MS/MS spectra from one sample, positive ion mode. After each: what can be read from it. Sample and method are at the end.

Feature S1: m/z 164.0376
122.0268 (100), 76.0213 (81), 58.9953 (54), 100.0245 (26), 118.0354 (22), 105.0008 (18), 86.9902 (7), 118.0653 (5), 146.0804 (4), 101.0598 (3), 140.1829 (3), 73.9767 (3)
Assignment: Putatively N-acetyl-l-cysteine (C5H9NO3S, [M+H]+): CC(=O)NC(CS)C(=O)O. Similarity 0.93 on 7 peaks. Elutes at 8.3 min.
Assigned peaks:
  m/z 58.9953 C2H3S+ loss of C3H7NO3
  m/z 76.0213 C2H6NS+ loss of C3H4O3
  m/z 86.9902 C3H3OS+ loss of C2H7NO2
  m/z 105.0008 C3H5O2S+ loss of C2H5NO
  m/z 122.0268 C3H8NO2S+ loss of C2H2O

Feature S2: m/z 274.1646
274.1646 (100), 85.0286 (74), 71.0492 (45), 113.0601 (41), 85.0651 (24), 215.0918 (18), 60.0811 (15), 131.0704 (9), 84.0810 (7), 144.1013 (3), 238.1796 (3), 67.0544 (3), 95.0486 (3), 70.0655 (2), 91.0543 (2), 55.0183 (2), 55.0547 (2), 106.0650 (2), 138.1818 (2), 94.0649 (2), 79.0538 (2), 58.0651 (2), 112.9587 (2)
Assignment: Fragments are those of a acylcarnitine. Mass fits CAR 6:1;O, C13H23NO5, as [M+H]+. Elutes at 7.9 min.
Assigned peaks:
  m/z 60.0811 C3H10N+
  m/z 71.0492 C4H7O+
  m/z 84.0810 C5H10N+ loss of C8H14O5
  m/z 85.0286 C4H5O2+ loss of C9H19NO3
  m/z 85.0651 C5H9O+ loss of C8H15NO4
  m/z 113.0601 C6H9O2+ loss of C7H15NO3
  m/z 131.0704 C6H11O3+ loss of C7H13NO2
  m/z 144.1013 C7H14NO2+ loss of C6H10O3
  m/z 215.0918 C10H15O5+ loss of C3H9N
  m/z 274.1646 C13H24NO5+ precursor

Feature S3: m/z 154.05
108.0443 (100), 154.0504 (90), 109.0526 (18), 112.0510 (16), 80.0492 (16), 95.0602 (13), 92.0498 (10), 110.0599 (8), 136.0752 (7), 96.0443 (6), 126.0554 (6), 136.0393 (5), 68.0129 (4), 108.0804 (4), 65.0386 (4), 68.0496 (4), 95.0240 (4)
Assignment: Level 3: C7H7NO3 | [M+H]+ | 3-amino-4-hydroxybenzoic acid or isomer | Nc1cc(C(=O)O)ccc1O Alternative with the same formula: 5-Aminosalicylic acid (Nc1ccc(O)c(C(=O)O)c1). Compound class: Benzenoids / Benzene and substituted derivatives. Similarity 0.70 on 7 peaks. Elutes at 8.1 min.
Assigned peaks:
  m/z 65.0386 C5H5+ loss of C2H3NO3
  m/z 80.0492 C5H6N+ loss of C2H2O3
  m/z 92.0498 C6H6N+ loss of CH2O3
  m/z 108.0443 C6H6NO+ loss of CH2O2
  m/z 109.0526 C6H7NO+•
  m/z 126.0554 C6H8NO2+ loss of CO
  m/z 136.0393 C7H6NO2+ loss of H2O
  m/z 154.0504 C7H8NO3+ precursor

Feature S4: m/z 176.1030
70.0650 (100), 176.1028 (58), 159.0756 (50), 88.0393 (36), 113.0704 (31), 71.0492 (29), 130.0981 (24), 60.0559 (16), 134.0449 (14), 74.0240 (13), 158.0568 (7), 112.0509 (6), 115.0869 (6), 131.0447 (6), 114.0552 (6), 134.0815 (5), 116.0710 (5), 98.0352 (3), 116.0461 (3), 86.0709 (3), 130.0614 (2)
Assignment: Tentative: Citrulline (C6H13N3O3, [M+H]+), NC(=O)NCCCC(N)C(=O)O, or a close isomer. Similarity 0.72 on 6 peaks. Elutes at 12.8 min.
Assigned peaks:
  m/z 70.0650 C4H8N+ loss of C2H6N2O3
  m/z 113.0704 C5H9N2O+ loss of CH5NO2
  m/z 114.0552 C5H8NO2+ loss of CH6N2O
  m/z 115.0869 C5H11N2O+ loss of CH3NO2
  m/z 116.0710 C5H10NO2+ loss of CH4N2O
  m/z 159.0756 C6H11N2O3+ loss of NH3
  m/z 176.1028 C6H14N3O3+ precursor

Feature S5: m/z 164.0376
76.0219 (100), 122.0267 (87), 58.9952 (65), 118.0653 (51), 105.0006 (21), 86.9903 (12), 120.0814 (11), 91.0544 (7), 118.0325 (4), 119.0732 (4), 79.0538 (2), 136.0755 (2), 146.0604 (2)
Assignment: [M+H]+ of N-acetyl-l-cysteine (C5H9NO3S); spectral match. CC(=O)NC(CS)C(=O)O. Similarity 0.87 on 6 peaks. Elutes at 4.6 min.
Assigned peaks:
  m/z 58.9952 C2H3S+ loss of C3H7NO3
  m/z 76.0219 C2H6NS+ loss of C3H4O3
  m/z 86.9903 C3H3OS+ loss of C2H7NO2
  m/z 105.0006 C3H5O2S+ loss of C2H5NO
  m/z 118.0325 C4H8NOS+ loss of CH2O2
  m/z 122.0267 C3H8NO2S+ loss of C2H2O

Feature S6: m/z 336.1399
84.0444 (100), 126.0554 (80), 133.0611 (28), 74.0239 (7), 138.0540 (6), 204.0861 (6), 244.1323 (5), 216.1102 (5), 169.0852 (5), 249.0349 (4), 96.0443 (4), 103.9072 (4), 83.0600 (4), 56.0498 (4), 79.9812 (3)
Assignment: [M+H]+ of C12H21N3O8. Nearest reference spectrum Aspartylglycosamine, OCC1OC(NC(=O)CC(N)C(=O)O)C(NC(C)=O)C(O)C1O; the fit is partial, so an isomer is as likely. Class: Lipids and lipid-like molecules / Fatty Acyls. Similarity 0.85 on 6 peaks. Elutes at 12.5 min.
Assigned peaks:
  m/z 74.0239 C2H4NO2+
  m/z 84.0444 C4H6NO+
  m/z 126.0554 C6H8NO2+
  m/z 133.0611 C4H9N2O3+
  m/z 138.0540 C7H8NO2+ loss of C5H14N2O6
  m/z 204.0861 C8H14NO5+ loss of C4H8N2O3

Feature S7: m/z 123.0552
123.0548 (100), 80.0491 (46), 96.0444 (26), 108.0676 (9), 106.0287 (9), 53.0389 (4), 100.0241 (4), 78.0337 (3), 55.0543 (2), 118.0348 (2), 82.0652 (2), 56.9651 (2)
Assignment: Level 2: Nicotinamide | C6H6N2O | [M+H]+ | NC(=O)c1cccnc1. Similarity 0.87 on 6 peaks. Elutes at 19.2 min.
Assigned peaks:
  m/z 53.0389 C4H5+ loss of C2H2N2O
  m/z 78.0337 C5H4N+ loss of CH3NO
  m/z 80.0491 C5H6N+ loss of HNCO
  m/z 96.0444 C5H6NO+ loss of HCN
  m/z 106.0287 C6H4NO+ loss of NH3
  m/z 123.0548 C6H7N2O+ precursor

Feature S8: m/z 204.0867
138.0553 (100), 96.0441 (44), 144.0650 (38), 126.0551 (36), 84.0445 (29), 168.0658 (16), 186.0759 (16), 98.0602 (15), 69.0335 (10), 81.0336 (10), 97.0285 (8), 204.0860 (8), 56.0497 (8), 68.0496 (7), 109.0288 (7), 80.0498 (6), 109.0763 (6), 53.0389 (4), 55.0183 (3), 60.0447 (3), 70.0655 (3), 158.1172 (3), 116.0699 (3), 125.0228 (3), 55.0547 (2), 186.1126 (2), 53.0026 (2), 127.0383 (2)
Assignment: Level 2: N-acetylglucosamine | C8H15NO6 | [M+H-H2O]+ | CC(=O)NC1C(O)OC(CO)C(O)C1O The isomer N-Acetyl-D-Mannosamine (CC(=O)NC(C=O)C(O)C(O)C(O)CO) fits about as well. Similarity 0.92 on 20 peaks. Elutes at 8.0 min.
Assigned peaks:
  m/z 53.0389 C4H5+ loss of C4H9NO5
  m/z 55.0183 C3H3O+ loss of C5H11NO4
  m/z 55.0547 C4H7+ loss of C4H7NO5
  m/z 56.0497 C3H6N+ loss of C5H8O5
  m/z 60.0447 C2H6NO+ loss of C6H8O4
  m/z 68.0496 C4H6N+ loss of C4H8O5
  m/z 69.0335 C4H5O+ loss of C4H9NO4
  m/z 70.0655 C4H8N+ loss of C4H6O5
  m/z 80.0498 C5H6N+ loss of C3H8O5
  m/z 81.0336 C5H5O+ loss of C3H9NO4
  m/z 84.0445 C4H6NO+ loss of C4H8O4
  m/z 96.0441 C5H6NO+ loss of C3H8O4
  m/z 97.0285 C5H5O2+ loss of C3H9NO3
  m/z 98.0602 C5H8NO+ loss of C3H6O4
  m/z 109.0288 C6H5O2+ loss of C2H9NO3
  m/z 126.0551 C6H8NO2+ loss of C2H6O3
  m/z 127.0383 C6H7O3+ loss of C2H7NO2
  m/z 138.0553 C7H8NO2+ loss of CH6O3
  m/z 144.0650 C6H10NO3+ loss of C2H4O2
  m/z 168.0658 C8H10NO3+ loss of 2 H2O
  m/z 186.0759 C8H12NO4+ loss of H2O
  m/z 204.0860 C8H14NO5+ precursor

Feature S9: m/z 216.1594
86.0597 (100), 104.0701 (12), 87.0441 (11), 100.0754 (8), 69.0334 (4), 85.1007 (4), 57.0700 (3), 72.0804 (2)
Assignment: GABA-C7:0, C11H21NO3, [M+H]+, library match (level 2). SMILES CCCCCCC(=O)NCCCC(=O)O The isomer CCCCCCCC(=O)NCCC(=O)O fits about as well. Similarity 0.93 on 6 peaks. Elutes at 4.1 min.
Assigned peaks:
  m/z 57.0700 C4H9+ loss of C7H13NO3
  m/z 69.0334 C4H5O+ loss of C7H17NO2
  m/z 85.1007 C6H13+ loss of C5H9NO3
  m/z 86.0597 C4H8NO+ loss of C7H14O2
  m/z 87.0441 C4H7O2+ loss of C7H15NO
  m/z 104.0701 C4H10NO2+ loss of C7H12O

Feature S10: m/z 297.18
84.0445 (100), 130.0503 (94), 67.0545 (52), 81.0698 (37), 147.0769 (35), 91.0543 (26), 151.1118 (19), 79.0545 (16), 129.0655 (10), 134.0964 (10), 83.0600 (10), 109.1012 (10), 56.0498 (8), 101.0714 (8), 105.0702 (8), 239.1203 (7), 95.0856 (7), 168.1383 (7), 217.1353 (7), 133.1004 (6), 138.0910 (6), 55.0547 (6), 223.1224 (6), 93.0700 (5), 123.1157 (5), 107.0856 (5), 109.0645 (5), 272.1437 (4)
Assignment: [M+H]+ of C15H24N2O4. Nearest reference: FA 10:2 amide of glutamine; the fit is partial. Class: N-acyl amide. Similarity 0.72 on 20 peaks. Elutes at 4.0 min.
Assigned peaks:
  m/z 67.0545 C5H7+
  m/z 79.0545 C6H7+
  m/z 81.0698 C6H9+
  m/z 83.0600 C4H7N2+
  m/z 84.0445 C4H6NO+
  m/z 91.0543 C7H7+
  m/z 93.0700 C7H9+
  m/z 95.0856 C7H11+
  m/z 101.0714 C4H9N2O+ loss of C11H16O3
  m/z 105.0702 C8H9+ loss of C7H16N2O4
  m/z 107.0856 C8H11+ loss of C7H14N2O4
  m/z 109.0645 C7H9O+ loss of C8H16N2O3
  m/z 109.1012 C8H13+ loss of C7H12N2O4
  m/z 129.0655 C5H9N2O2+ loss of C10H16O2
  m/z 130.0503 C5H8NO3+ loss of C10H17NO
  m/z 133.1004 C10H13+ loss of C5H12N2O4
  m/z 147.0769 C5H11N2O3+ loss of C10H14O
  m/z 151.1118 C10H15O+ loss of C5H10N2O3
  m/z 168.1383 C10H18NO+ loss of C5H7NO3

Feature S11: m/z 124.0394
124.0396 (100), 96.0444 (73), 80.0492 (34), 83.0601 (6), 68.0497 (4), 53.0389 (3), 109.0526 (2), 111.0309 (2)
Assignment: C6H5NO2, seen as [M+H]+. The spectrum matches nicotinic acid, O=C(O)c1cccnc1 (MSI level 2). Class: Organoheterocyclic compounds / Pyridines and derivatives. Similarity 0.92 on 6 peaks. Elutes at 7.7 min.
Assigned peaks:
  m/z 53.0389 C4H5+ loss of C2HNO2
  m/z 68.0497 C4H6N+ loss of C2O2
  m/z 80.0492 C5H6N+ loss of CO2
  m/z 96.0444 C5H6NO+ loss of CO
  m/z 124.0396 C6H6NO2+ precursor

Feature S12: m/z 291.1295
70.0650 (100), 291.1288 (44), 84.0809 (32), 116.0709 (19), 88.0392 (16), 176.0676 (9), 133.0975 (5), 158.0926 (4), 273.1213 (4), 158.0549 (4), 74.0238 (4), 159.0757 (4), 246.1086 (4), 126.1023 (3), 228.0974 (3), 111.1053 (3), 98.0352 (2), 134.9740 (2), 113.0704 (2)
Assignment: Level 3: C10H18N4O6 | [M+H]+ | Argininosuccinic acid or isomer | N=C(NCCCC(N)C(=O)O)NC(CC(=O)O)C(=O)O. (Carboxylic acids and derivatives). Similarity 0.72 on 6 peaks. Elutes at 13.0 min.
Assigned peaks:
  m/z 70.0650 C4H8N+
  m/z 88.0392 C3H6NO2+
  m/z 113.0704 C5H9N2O+ loss of C5H10N2O5
  m/z 116.0709 C5H10NO2+ loss of C5H9N3O4
  m/z 291.1288 C10H19N4O6+ precursor

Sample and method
Organism: Homo sapiens
Acquired on: Q Exactive
Sample metadata: material: urine; smoking: Smoker; extract: chloroform/methanol/water (1:3:1); method: pHILIC, Q Exactive, positive mode MS/MS; clinical group: resistant hypertension patients
Dataset: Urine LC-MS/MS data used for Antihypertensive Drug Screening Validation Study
